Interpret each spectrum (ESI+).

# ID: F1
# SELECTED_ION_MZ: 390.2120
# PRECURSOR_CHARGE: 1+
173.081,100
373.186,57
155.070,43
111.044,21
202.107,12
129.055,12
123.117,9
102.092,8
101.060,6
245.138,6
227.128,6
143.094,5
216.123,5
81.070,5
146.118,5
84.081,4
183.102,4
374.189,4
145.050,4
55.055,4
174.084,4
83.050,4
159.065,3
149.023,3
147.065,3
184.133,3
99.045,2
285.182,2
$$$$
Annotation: The ion is C18H32NO8+. RT 2.0 min. CE 35.
Peak formulas, by exact mass: 81.070 C6H9+; 101.060 C5H9O2+; 111.044 C6H7O2+; 123.117 C9H15+; 129.055 C6H9O3+; 145.050 C6H9O4+; 155.070 C8H11O3+; 173.081 C8H13O4+; 183.102 C10H15O3+; 202.107 C9H16NO4+; 216.123 C10H18NO4+; 227.128 C12H19O4+; 245.138 C12H21O5+; 373.186 C18H29O8+ (loss of NH3)

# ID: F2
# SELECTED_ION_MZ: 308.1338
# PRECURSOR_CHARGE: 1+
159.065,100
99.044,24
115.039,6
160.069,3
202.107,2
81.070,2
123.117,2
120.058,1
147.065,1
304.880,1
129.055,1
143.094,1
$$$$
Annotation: The ion is C12H22NO8+. RT 2.0 min. CE 35.
Peak formulas, by exact mass: 99.044 C5H7O2+; 115.039 C5H7O3+; 159.065 C7H11O4+

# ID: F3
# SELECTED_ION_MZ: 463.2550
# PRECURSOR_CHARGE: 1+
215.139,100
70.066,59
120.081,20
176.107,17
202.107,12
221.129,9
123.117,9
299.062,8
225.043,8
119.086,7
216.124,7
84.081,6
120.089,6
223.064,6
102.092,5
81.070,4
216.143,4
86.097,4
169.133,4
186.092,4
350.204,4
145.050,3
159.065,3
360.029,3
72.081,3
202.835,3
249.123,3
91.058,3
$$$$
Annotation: Likely formula C23H34N4O6 ([M+H]+, ion C23H35N4O6+). RT 2.0 min. CE 35.
Peak formulas, by exact mass: 70.066 C4H8N+; 81.070 C6H9+; 84.081 C5H10N+; 86.097 C5H12N+; 102.092 C5H12NO+; 119.086 C9H11+; 120.081 C8H10N+; 123.117 C9H15+; 176.107 C11H14NO+; 202.107 C9H16NO4+; 215.139 C10H19N2O3+; 216.124 C10H18NO4+; 221.129 C12H17N2O2+

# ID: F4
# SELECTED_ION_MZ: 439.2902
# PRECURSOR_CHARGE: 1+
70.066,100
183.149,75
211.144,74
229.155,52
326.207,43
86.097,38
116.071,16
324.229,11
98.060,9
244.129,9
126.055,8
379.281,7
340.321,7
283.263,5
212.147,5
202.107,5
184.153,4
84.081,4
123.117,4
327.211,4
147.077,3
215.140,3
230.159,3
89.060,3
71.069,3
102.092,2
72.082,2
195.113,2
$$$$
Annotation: Likely formula C22H38N4O5 ([M+H]+, ion C22H39N4O5+). RT 2.0 min. CE 35.
Peak formulas, by exact mass: 70.066 C4H8N+; 84.081 C5H10N+; 86.097 C5H12N+; 98.060 C5H8NO+; 116.071 C5H10NO2+; 126.055 C6H8NO2+; 183.149 C10H19N2O+; 202.107 C9H16NO4+; 211.144 C11H19N2O2+; 229.155 C11H21N2O3+; 244.129 C10H18N3O4+; 324.229 C17H30N3O3+; 326.207 C16H28N3O4+
Possible structures for C22H38N4O5 [M+H]+ (probability): CC(C)CC(N)C(=O)N1CCCC1C(=O)N1CCCC1C(=O)NC(CC(C)C)C(=O)O, p=4%; CCC(C)C(NC(=O)C1CCCN1C(=O)C1CCCN1C(=O)C(N)CC(C)C)C(=O)O (in silico), p=4%; CCC(C)C(N)C(=O)N1CCCC1C(=O)N1CCCC1C(=O)NC(C(=O)O)C(C)CC (in silico), p=3%; CCC(C)C(N)C(=O)N1CCCC1C(=O)N1CCCC1C(=O)NC(CC(C)C)C(=O)O (in silico), p=3%; something else, p=86%

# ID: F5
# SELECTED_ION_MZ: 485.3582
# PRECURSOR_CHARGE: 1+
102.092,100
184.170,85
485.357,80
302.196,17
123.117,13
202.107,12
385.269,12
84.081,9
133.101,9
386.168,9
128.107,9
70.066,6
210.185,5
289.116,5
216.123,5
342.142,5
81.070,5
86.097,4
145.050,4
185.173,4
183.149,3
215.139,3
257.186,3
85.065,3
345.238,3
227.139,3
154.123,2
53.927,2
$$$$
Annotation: Likely formula C26H48N2O6 ([M+H]+, ion C26H49N2O6+). RT 2.0 min. CE 35.
Peak formulas, by exact mass: 70.066 C4H8N+; 81.070 C6H9+; 84.081 C5H10N+; 86.097 C5H12N+; 102.092 C5H12NO+; 123.117 C9H15+; 128.107 C7H14NO+; 133.101 C10H13+; 184.170 C11H22NO+; 202.107 C9H16NO4+; 210.185 C13H24NO+; 216.123 C10H18NO4+; 485.357 C26H49N2O6+ precursor
Possible structures for C26H48N2O6 [M+H]+ (probability): CC1(C)CC(OC(=O)CCC(=O)OC2CC(C)(C)N(CCO)C(C)(C)C2)CC(C)(C)N1CCO, p=49%; CCON1C(C)(C)CC(OC(=O)CCC(=O)OC2CC(C)(C)N(OCC)C(C)(C)C2)CC1(C)C, p=5%; something else, p=46%

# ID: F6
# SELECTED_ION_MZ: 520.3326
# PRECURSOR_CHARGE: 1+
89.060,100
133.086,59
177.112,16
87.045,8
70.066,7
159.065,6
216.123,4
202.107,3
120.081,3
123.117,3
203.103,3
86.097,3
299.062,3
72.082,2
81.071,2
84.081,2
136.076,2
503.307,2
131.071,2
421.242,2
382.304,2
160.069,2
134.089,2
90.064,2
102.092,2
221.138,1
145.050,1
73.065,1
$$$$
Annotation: The ion is C22H50NO12+. RT 2.0 min. CE 35.
Peak formulas, by exact mass: 87.045 C4H7O2+; 89.060 C4H9O2+; 133.086 C6H13O3+; 159.065 C7H11O4+; 177.112 C8H17O4+

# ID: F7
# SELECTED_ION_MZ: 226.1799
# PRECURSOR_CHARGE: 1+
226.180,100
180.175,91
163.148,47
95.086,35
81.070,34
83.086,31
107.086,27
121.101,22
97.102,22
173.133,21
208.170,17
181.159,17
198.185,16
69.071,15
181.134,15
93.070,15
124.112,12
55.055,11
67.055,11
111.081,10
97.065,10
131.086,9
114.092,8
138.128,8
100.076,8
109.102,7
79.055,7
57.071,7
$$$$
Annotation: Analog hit: FA 13:1;O2 | [M+H-H2O]+ | delta -0.9840 | +HN -O. That gives C13H24NO2+. Treat the relationship as a lead only. RT 2.0 min. CE 35.
Peak formulas, by exact mass: 55.055 C4H7+; 57.071 C4H9+; 67.055 C5H7+; 69.071 C5H9+; 79.055 C6H7+; 81.070 C6H9+; 83.086 C6H11+; 93.070 C7H9+; 95.086 C7H11+; 97.065 C6H9O+; 97.102 C7H13+; 100.076 C5H10NO+; 107.086 C8H11+; 109.102 C8H13+; 111.081 C7H11O+; 114.092 C6H12NO+; 121.101 C9H13+; 124.112 C8H14N+; 138.128 C9H16N+ (loss of C4H8O2); 163.148 C12H19+ (loss of CH5NO2); 180.175 C12H22N+ (loss of CH2O2); 181.159 C12H21O+ (loss of CH3NO); 226.180 C13H24NO2+ precursor

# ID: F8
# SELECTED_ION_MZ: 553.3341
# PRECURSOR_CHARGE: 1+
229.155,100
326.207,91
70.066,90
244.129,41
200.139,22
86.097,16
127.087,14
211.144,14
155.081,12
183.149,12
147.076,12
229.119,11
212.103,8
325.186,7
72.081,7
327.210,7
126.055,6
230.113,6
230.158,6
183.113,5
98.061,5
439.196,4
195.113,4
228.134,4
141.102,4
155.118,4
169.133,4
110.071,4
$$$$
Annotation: Likely formula C26H44N6O7 ([M+H]+, ion C26H45N6O7+). RT 2.1 min. CE 35.
Peak formulas, by exact mass: 70.066 C4H8N+; 72.081 C4H10N+; 86.097 C5H12N+; 98.061 C5H8NO+; 126.055 C6H8NO2+; 127.087 C6H11N2O+; 141.102 C7H13N2O+; 147.076 C5H11N2O3+; 155.081 C7H11N2O2+; 155.118 C8H15N2O+; 183.113 C9H15N2O2+; 183.149 C10H19N2O+; 195.113 C10H15N2O2+; 200.139 C9H18N3O2+; 211.144 C11H19N2O2+; 212.103 C9H14N3O3+; 228.134 C10H18N3O3+; 229.119 C10H17N2O4+; 229.155 C11H21N2O3+; 244.129 C10H18N3O4+; 326.207 C14H26N6O3+•; 439.196 C18H27N6O7+

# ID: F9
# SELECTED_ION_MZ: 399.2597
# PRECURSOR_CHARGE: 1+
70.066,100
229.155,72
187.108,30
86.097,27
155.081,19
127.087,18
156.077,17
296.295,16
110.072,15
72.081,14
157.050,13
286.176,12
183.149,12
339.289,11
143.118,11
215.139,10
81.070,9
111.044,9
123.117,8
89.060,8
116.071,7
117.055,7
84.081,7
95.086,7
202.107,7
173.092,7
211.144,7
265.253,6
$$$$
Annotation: Likely formula C19H34N4O5 ([M+H]+, ion C19H35N4O5+). RT 2.1 min. CE 35.
Peak formulas, by exact mass: 70.066 C4H8N+; 72.081 C4H10N+; 81.070 C6H9+; 84.081 C5H10N+; 86.097 C5H12N+; 95.086 C7H11+; 110.072 C5H8N3+; 111.044 C6H7O2+; 116.071 C5H10NO2+; 117.055 C5H9O3+; 123.117 C9H15+; 127.087 C6H11N2O+; 143.118 C7H15N2O+; 155.081 C7H11N2O2+; 156.077 C6H10N3O2+; 157.050 C7H9O4+; 173.092 C7H13N2O3+; 183.149 C10H19N2O+; 187.108 C8H15N2O3+; 202.107 C9H16NO4+; 211.144 C11H19N2O2+; 215.139 C10H19N2O3+; 229.155 C11H21N2O3+

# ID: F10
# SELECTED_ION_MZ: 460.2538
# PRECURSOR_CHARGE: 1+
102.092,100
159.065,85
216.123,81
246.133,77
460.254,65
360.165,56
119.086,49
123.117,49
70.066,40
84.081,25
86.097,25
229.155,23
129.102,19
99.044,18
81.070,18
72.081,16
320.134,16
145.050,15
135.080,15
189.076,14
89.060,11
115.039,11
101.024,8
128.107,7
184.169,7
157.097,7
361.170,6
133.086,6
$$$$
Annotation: Precursor ion composition C22H38NO9+; no structure assigned. RT 2.1 min. CE 35.
Peak formulas, by exact mass: 81.070 C6H9+; 89.060 C4H9O2+; 99.044 C5H7O2+; 101.024 C4H5O3+; 115.039 C5H7O3+; 119.086 C9H11+; 123.117 C9H15+; 133.086 C6H13O3+; 135.080 C9H11O+; 145.050 C6H9O4+; 159.065 C7H11O4+; 184.169 C11H22NO+; 189.076 C8H13O5+; 216.123 C10H18NO4+; 246.133 C11H20NO5+; 360.165 C16H26NO8+; 460.254 C22H38NO9+ precursor

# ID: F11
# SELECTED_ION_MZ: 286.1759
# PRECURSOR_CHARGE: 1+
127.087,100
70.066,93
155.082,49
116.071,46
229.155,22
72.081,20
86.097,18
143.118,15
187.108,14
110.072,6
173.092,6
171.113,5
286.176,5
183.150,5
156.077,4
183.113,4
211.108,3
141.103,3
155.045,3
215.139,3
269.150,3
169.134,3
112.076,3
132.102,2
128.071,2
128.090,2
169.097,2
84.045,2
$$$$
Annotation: The ion is C13H24N3O4+. RT 2.1 min. CE 35.
Peak formulas, by exact mass: 70.066 C4H8N+; 72.081 C4H10N+; 86.097 C5H12N+; 110.072 C5H8N3+; 116.071 C5H10NO2+; 127.087 C6H11N2O+; 143.118 C7H15N2O+; 155.082 C7H11N2O2+; 156.077 C6H10N3O2+; 171.113 C8H15N2O2+; 173.092 C7H13N2O3+; 183.150 C10H19N2O+; 187.108 C8H15N2O3+ (loss of C5H9NO); 229.155 C11H21N2O3+ (loss of C2H3NO); 286.176 C13H24N3O4+ precursor

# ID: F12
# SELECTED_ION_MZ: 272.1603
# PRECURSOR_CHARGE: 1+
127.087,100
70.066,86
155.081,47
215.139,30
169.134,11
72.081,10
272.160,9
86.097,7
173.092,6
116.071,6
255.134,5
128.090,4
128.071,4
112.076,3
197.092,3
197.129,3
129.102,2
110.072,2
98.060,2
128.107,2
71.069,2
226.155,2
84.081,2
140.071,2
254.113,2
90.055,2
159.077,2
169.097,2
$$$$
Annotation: The ion is C12H22N3O4+. Class: Polypeptides. RT 2.1 min. CE 35.
Peak formulas, by exact mass: 70.066 C4H8N+; 72.081 C4H10N+; 86.097 C5H12N+; 116.071 C5H10NO2+; 127.087 C6H11N2O+; 155.081 C7H11N2O2+; 169.134 C9H17N2O+; 173.092 C7H13N2O3+ (loss of C5H9NO); 215.139 C10H19N2O3+ (loss of C2H3NO); 272.160 C12H22N3O4+ precursor

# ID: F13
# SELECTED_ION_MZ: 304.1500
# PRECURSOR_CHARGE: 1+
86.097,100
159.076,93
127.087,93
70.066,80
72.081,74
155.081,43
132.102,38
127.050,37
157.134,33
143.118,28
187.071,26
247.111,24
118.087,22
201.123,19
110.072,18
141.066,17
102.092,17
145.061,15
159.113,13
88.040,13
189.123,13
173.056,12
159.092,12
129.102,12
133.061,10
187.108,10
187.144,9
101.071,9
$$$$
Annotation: Likely formula C12H21N3O6 ([M+H]+, ion C12H22N3O6+). RT 2.1 min. CE 35.
Peak formulas, by exact mass: 70.066 C4H8N+; 72.081 C4H10N+; 86.097 C5H12N+; 88.040 C3H6NO2+; 101.071 C4H9N2O+; 102.092 C5H12NO+; 110.072 C5H8N3+; 118.087 C5H12NO2+; 127.050 C5H7N2O2+; 127.087 C6H11N2O+; 129.102 C6H13N2O+; 132.102 C6H14NO2+; 133.061 C4H9N2O3+; 141.066 C6H9N2O2+; 143.118 C7H15N2O+; 145.061 C5H9N2O3+; 155.081 C7H11N2O2+; 157.134 C8H17N2O+; 159.076 C6H11N2O3+; 159.092 C10H11N2+; 159.113 C7H15N2O2+; 173.056 C6H9N2O4+; 187.071 C7H11N2O4+; 187.108 C8H15N2O3+; 187.144 C9H19N2O2+; 189.123 C8H17N2O3+; 201.123 C9H17N2O3+

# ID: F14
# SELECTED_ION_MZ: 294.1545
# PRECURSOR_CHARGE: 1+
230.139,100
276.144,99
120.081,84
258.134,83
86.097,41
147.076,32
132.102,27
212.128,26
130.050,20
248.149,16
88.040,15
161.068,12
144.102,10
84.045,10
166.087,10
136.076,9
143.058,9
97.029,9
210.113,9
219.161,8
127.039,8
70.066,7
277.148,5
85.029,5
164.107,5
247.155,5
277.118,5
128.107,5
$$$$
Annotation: Likely formula C12H23NO7 ([M+H]+, ion C12H24NO7+). RT 2.1 min. CE 35.
Peak formulas, by exact mass: 70.066 C4H8N+; 84.045 C4H6NO+; 85.029 C4H5O2+; 86.097 C5H12N+; 88.040 C3H6NO2+; 97.029 C5H5O2+; 120.081 C8H10N+; 127.039 C6H7O3+; 128.107 C7H14NO+; 130.050 C5H8NO3+; 132.102 C6H14NO2+; 136.076 C8H10NO+; 144.102 C7H14NO2+; 164.107 C10H14NO+; 166.087 C9H12NO2+; 210.113 C11H16NO3+ (loss of CH8O4); 212.128 C11H18NO3+ (loss of CH6O4); 230.139 C11H20NO4+ (loss of CH2O2 + H2O); 248.149 C11H22NO5+ (loss of CH2O2); 258.134 C12H20NO5+ (loss of 2 H2O); 276.144 C12H22NO6+ (loss of H2O)

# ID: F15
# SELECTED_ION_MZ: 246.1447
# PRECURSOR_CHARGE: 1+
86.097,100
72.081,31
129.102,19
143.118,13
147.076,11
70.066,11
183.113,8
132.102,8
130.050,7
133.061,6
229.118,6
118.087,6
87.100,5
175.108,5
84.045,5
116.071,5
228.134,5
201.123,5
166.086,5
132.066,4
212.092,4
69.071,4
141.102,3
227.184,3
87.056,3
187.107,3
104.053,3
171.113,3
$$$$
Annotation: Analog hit: Gly-Ile | CCC(C)C(NC(=O)CN)C(=O)O | [M+H]+ | delta +57.0215 | +C2H3NO. So [M+H]+ of C10H19N3O4. Treat the relationship as a lead only. RT 2.1 min. CE 35.
Peak formulas, by exact mass: 69.071 C5H9+; 70.066 C4H8N+; 72.081 C4H10N+; 84.045 C4H6NO+; 86.097 C5H12N+; 116.071 C5H10NO2+; 118.087 C5H12NO2+; 129.102 C6H13N2O+; 130.050 C5H8NO3+; 132.102 C6H14NO2+; 141.102 C7H13N2O+; 143.118 C7H15N2O+; 171.113 C8H15N2O2+ (loss of C2H5NO2); 175.108 C7H15N2O3+ (loss of C3H5NO); 183.113 C9H15N2O2+ (loss of CH5NO2); 187.107 C8H15N2O3+ (loss of C2H5NO); 201.123 C9H17N2O3+ (loss of CH3NO); 228.134 C10H18N3O3+ (loss of H2O); 229.118 C10H17N2O4+ (loss of NH3)

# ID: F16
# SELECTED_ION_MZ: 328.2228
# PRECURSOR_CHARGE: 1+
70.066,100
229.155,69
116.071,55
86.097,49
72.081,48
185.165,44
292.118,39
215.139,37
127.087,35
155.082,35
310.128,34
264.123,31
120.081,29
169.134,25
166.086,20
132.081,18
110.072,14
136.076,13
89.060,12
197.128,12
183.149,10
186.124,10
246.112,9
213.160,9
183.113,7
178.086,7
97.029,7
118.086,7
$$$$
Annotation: Likely formula C16H29N3O4 ([M+H]+, ion C16H30N3O4+). RT 2.1 min. CE 35.
Peak formulas, by exact mass: 70.066 C4H8N+; 72.081 C4H10N+; 86.097 C5H12N+; 97.029 C5H5O2+; 110.072 C5H8N3+; 116.071 C5H10NO2+; 118.086 C5H12NO2+; 120.081 C8H10N+; 127.087 C6H11N2O+; 132.081 C9H10N+; 136.076 C8H10NO+; 155.082 C7H11N2O2+; 166.086 C9H12NO2+; 169.134 C9H17N2O+; 178.086 C10H12NO2+; 183.113 C9H15N2O2+; 183.149 C10H19N2O+; 185.165 C10H21N2O+; 186.124 C8H16N3O2+; 197.128 C10H17N2O2+; 213.160 C11H21N2O2+; 215.139 C10H19N2O3+; 229.155 C11H21N2O3+ (loss of C5H9NO)

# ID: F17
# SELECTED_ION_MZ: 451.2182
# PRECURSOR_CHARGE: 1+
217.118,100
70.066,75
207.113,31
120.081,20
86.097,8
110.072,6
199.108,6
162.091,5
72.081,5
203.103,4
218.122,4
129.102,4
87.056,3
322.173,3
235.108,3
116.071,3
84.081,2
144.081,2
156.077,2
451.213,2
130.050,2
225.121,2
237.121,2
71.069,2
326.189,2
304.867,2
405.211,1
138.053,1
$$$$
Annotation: Likely formula C21H30N4O7 ([M+H]+, ion C21H31N4O7+). Class: Polypeptides. RT 2.1 min. CE 35.
Peak formulas, by exact mass: 70.066 C4H8N+; 72.081 C4H10N+; 86.097 C5H12N+; 110.072 C5H8N3+; 120.081 C8H10N+; 162.091 C10H12NO+; 199.108 C9H15N2O3+; 203.103 C8H15N2O4+; 207.113 C11H15N2O2+; 217.118 C9H17N2O4+
Possible structures for C21H30N4O7 [M+H]+ (probability): CC(O)C(NC(=O)C1CCCN1C(=O)C(Cc1ccccc1)NC(=O)C(N)CO)C(=O)O (in silico), p=22%; something else, p=78%

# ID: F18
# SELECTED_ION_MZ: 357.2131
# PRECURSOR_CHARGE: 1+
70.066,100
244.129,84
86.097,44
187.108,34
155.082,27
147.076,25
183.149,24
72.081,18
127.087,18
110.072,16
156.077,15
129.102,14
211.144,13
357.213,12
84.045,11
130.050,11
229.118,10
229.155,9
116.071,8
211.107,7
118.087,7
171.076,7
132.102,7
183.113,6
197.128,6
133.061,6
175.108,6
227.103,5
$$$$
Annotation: Likely formula C16H28N4O5 ([M+H]+, ion C16H29N4O5+). RT 2.1 min. CE 35.
Peak formulas, by exact mass: 70.066 C4H8N+; 72.081 C4H10N+; 84.045 C4H6NO+; 86.097 C5H12N+; 110.072 C5H8N3+; 116.071 C5H10NO2+; 118.087 C5H12NO2+; 127.087 C6H11N2O+; 129.102 C6H13N2O+; 130.050 C5H8NO3+; 132.102 C6H14NO2+; 133.061 C4H9N2O3+; 147.076 C5H11N2O3+; 155.082 C7H11N2O2+; 156.077 C6H10N3O2+; 171.076 C7H11N2O3+; 175.108 C7H15N2O3+; 183.113 C9H15N2O2+; 183.149 C10H19N2O+; 187.108 C8H15N2O3+; 197.128 C10H17N2O2+; 211.107 C10H15N2O3+; 211.144 C11H19N2O2+; 227.103 C10H15N2O4+; 229.118 C10H17N2O4+; 229.155 C11H21N2O3+; 244.129 C10H18N3O4+; 357.213 C16H29N4O5+ precursor

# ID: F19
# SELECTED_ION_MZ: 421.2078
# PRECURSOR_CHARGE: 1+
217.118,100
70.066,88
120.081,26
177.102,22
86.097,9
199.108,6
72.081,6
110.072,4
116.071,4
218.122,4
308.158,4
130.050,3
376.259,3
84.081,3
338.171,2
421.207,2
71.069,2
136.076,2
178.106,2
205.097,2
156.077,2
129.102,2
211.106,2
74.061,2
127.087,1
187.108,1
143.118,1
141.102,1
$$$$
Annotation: Likely formula C20H28N4O6 ([M+H]+, ion C20H29N4O6+). Class: Polypeptides. RT 2.1 min. CE 35.
Peak formulas, by exact mass: 70.066 C4H8N+; 72.081 C4H10N+; 86.097 C5H12N+; 110.072 C5H8N3+; 120.081 C8H10N+; 177.102 C10H13N2O+; 199.108 C9H15N2O3+; 217.118 C9H17N2O4+; 421.207 C20H29N4O6+ precursor
Possible structures for C20H28N4O6 [M+H]+ (probability): CC(O)C(NC(=O)C1CCCN1C(=O)C(Cc1ccccc1)NC(=O)CN)C(=O)O (in silico), p=20%; something else, p=80%

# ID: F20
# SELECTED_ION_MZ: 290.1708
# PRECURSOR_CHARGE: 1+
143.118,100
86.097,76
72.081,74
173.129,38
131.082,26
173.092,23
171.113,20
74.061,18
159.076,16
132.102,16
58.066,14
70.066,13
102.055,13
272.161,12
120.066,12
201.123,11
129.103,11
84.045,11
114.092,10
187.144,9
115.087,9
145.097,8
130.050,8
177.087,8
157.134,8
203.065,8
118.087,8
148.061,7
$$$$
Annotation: Likely formula C12H23N3O5 ([M+H]+, ion C12H24N3O5+). RT 2.1 min. CE 35.
Peak formulas, by exact mass: 58.066 C3H8N+; 70.066 C4H8N+; 72.081 C4H10N+; 74.061 C3H8NO+; 84.045 C4H6NO+; 86.097 C5H12N+; 102.055 C4H8NO2+; 114.092 C6H12NO+; 115.087 C5H11N2O+; 118.087 C5H12NO2+; 120.066 C4H10NO3+; 129.103 C6H13N2O+; 130.050 C5H8NO3+; 131.082 C5H11N2O2+; 132.102 C6H14NO2+; 143.118 C7H15N2O+; 145.097 C6H13N2O2+; 148.061 C5H10NO4+; 157.134 C8H17N2O+; 159.076 C6H11N2O3+; 171.113 C8H15N2O2+; 173.092 C7H13N2O3+; 173.129 C8H17N2O2+; 177.087 C6H13N2O4+; 187.144 C9H19N2O2+; 201.123 C9H17N2O3+ (loss of C3H7NO2); 272.161 C12H22N3O4+ (loss of H2O)
Possible structures for C12H23N3O5 [M+H]+ (probability): Gly-Thr-Ile, CCC(C)C(NC(=O)C(NC(=O)CN)C(C)O)C(=O)O, p=8%; Ser-Ala-Ile, CCC(C)C(NC(=O)C(C)NC(=O)C(N)CO)C(=O)O, p=4%; Gly-Ile-Thr, CCC(C)C(NC(=O)CN)C(=O)NC(C(=O)O)C(C)O, p=4%; something else, p=84%

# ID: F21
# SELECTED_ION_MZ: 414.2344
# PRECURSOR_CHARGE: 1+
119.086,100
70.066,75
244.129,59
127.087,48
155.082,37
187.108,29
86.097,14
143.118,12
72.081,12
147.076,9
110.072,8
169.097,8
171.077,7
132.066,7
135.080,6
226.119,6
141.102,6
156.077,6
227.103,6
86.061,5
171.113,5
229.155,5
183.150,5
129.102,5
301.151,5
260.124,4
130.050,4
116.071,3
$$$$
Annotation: Likely formula C18H31N5O6 ([M+H]+, ion C18H32N5O6+). RT 2.1 min. CE 35.
Peak formulas, by exact mass: 70.066 C4H8N+; 72.081 C4H10N+; 86.061 C4H8NO+; 86.097 C5H12N+; 110.072 C5H8N3+; 119.086 C9H11+; 127.087 C6H11N2O+; 129.102 C6H13N2O+; 132.066 C5H10NO3+; 135.080 C9H11O+; 141.102 C7H13N2O+; 143.118 C7H15N2O+; 147.076 C5H11N2O3+; 155.082 C7H11N2O2+; 156.077 C6H10N3O2+; 169.097 C8H13N2O2+; 171.077 C7H11N2O3+; 171.113 C8H15N2O2+; 183.150 C10H19N2O+; 187.108 C8H15N2O3+; 226.119 C10H16N3O3+; 227.103 C10H15N2O4+; 229.155 C11H21N2O3+; 244.129 C10H18N3O4+; 260.124 C10H18N3O5+; 301.151 C12H21N4O5+

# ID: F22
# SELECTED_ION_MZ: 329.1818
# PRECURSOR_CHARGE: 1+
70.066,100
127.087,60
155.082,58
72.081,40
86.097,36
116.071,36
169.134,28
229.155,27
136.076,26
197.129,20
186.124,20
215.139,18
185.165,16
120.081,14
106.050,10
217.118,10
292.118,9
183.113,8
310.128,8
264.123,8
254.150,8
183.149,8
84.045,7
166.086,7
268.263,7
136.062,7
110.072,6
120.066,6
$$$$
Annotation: Likely formula C14H24N4O5 ([M+H]+, ion C14H25N4O5+). RT 2.1 min. CE 35.
Peak formulas, by exact mass: 70.066 C4H8N+; 72.081 C4H10N+; 84.045 C4H6NO+; 86.097 C5H12N+; 106.050 C3H8NO3+; 110.072 C5H8N3+; 116.071 C5H10NO2+; 120.066 C4H10NO3+; 120.081 C8H10N+; 127.087 C6H11N2O+; 136.076 C8H10NO+; 155.082 C7H11N2O2+; 166.086 C9H12NO2+; 169.134 C9H17N2O+; 183.113 C9H15N2O2+; 183.149 C10H19N2O+; 185.165 C10H21N2O+; 186.124 C8H16N3O2+; 197.129 C10H17N2O2+; 215.139 C10H19N2O3+; 217.118 C9H17N2O4+; 229.155 C11H21N2O3+; 254.150 C12H20N3O3+ (loss of C2H5NO2)

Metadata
Species: Bacteroides thetaiotaomicron
Acquired on: Thermo Q-Exactive HF
Time: 24 h
Method: HILIC-HRMS
Treatment: 13C-labelled inulin tracer
Strain: ATCC 29148
Material: microbial cells
Sample metadata: sample source: Bacteroides thetaiotaomicron cells
Data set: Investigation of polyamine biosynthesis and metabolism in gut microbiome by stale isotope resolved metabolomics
